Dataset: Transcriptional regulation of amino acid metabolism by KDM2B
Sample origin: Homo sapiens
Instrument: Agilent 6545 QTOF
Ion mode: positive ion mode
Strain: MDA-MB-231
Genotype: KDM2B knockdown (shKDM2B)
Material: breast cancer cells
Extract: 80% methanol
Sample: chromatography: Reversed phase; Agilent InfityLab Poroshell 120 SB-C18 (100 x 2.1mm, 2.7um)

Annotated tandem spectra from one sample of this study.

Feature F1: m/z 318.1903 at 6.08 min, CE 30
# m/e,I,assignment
97.1017,100,C7H13+
85.1018,91,C6H13+
71.0863,86,C5H11+
103.0392,72,C4H7O3+
Call: Composition C15H28NO6+; not identified further.

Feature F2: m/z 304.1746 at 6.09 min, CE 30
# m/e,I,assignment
127.0759,100,C7H11O2+
169.0871,84,C9H13O3+
111.1177,62,C8H15+
101.0603,60,C5H9O2+
251.1287,51,C14H19O4+ loss of 2 H2O + NH3
103.0392,47,C4H7O3+
88.0763,44,
139.1129,38,C9H15O+
125.0595,38,C7H9O2+
233.1170,36,
167.1069,36,C10H15O2+
109.0658,31,C7H9O+
185.1190,31,
69.0707,26,C5H9+
121.1011,23,C9H13+
271.9058,22,
Call: Composition C14H26NO6+; not identified further.

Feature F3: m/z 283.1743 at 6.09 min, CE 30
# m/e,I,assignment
89.0604,100,C4H9O2+
133.0865,36,C6H13O3+
95.0863,7,C7H11+
83.0862,7,C6H11+
69.0707,6,C5H9+
81.0707,6,C6H9+
109.1014,5,C8H13+
71.0863,5,C5H11+
177.1133,5,C8H17O4+
265.2520,4,
121.1024,4,
57.0709,4,
97.1017,4,
67.0552,3,
135.1176,2,
255.8792,2,
188.9667,2,
155.1299,2,
Call: [M+H]+ of C12H26O7: Hexaethylene glycol, OCCOCCOCCOCCOCCOCCO.
Candidates for C12H26O7 [M+H]+, with the chance of each: Hexaethylene glycol, OCCOCCOCCOCCOCCOCCO: 93%; something else: 7%

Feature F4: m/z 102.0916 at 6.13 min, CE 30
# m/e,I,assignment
74.0971,100,C4H12N+ loss of CO
58.0660,47,C3H8N+ loss of C2H4O
85.0288,23,
72.0817,16,C4H10N+ loss of CH2O
60.0452,10,C2H6NO+ loss of C3H6
87.0682,9,
57.0707,9,C4H9+ loss of CH3NO
56.0502,8,C3H6N+ loss of C2H6O
55.0552,7,C4H7+ loss of CH5NO
84.0447,4,
Call: Composition C5H12NO+; not identified further.

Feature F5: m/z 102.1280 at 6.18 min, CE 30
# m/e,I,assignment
102.1286,100,precursor
74.0971,16,C4H12N+ loss of C2H4
58.0660,7,C3H8N+ loss of C3H8
85.0290,4,
72.0818,3,C4H10N+ loss of C2H6
87.0681,2,
57.0711,2,C4H9+ loss of C2H7N
60.0452,1,
56.0502,1,
Call: Likely formula C6H15N ([M+H]+, ion C6H16N+).
Candidates for C6H15N [M+H]+, with the chance of each: Triethylamine, CCN(CC)CC: 51%; hexylamine, CCCCCCN: 5%; something else: 44%

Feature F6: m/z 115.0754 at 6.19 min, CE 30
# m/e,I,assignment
69.0707,100,C5H9+ loss of CH2O2
97.0654,27,C6H9O+ loss of H2O
73.0657,16,C4H9O+ loss of C2H2O
115.0753,15,precursor
88.0763,8,
70.0662,7,
84.0449,5,
55.0552,3,
Call: Likely formula C6H10O2 ([M+H]+, ion C6H11O2+).

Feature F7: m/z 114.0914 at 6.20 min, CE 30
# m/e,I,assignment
69.0708,100,C5H9+ loss of CH3NO
114.0912,72,precursor
97.0654,30,C6H9O+ loss of NH3
73.0657,14,C4H9O+ loss of C2H3N
82.0297,4,
79.0550,4,
96.0816,3,
55.0552,3,
Call: Composition C6H12NO+; not identified further.

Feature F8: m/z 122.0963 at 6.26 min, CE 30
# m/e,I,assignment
122.0969,100,precursor
80.0503,3,C5H6N+ loss of C3H6
90.9037,3,
79.0550,2,C6H7+ loss of C2H5N
84.9605,2,
94.0657,2,C6H8N+ loss of C2H4
111.0233,1,
81.0707,1,C6H9+ loss of C2H3N
95.0494,1,
96.0450,1,
Call: Composition C8H12N+; not identified further.
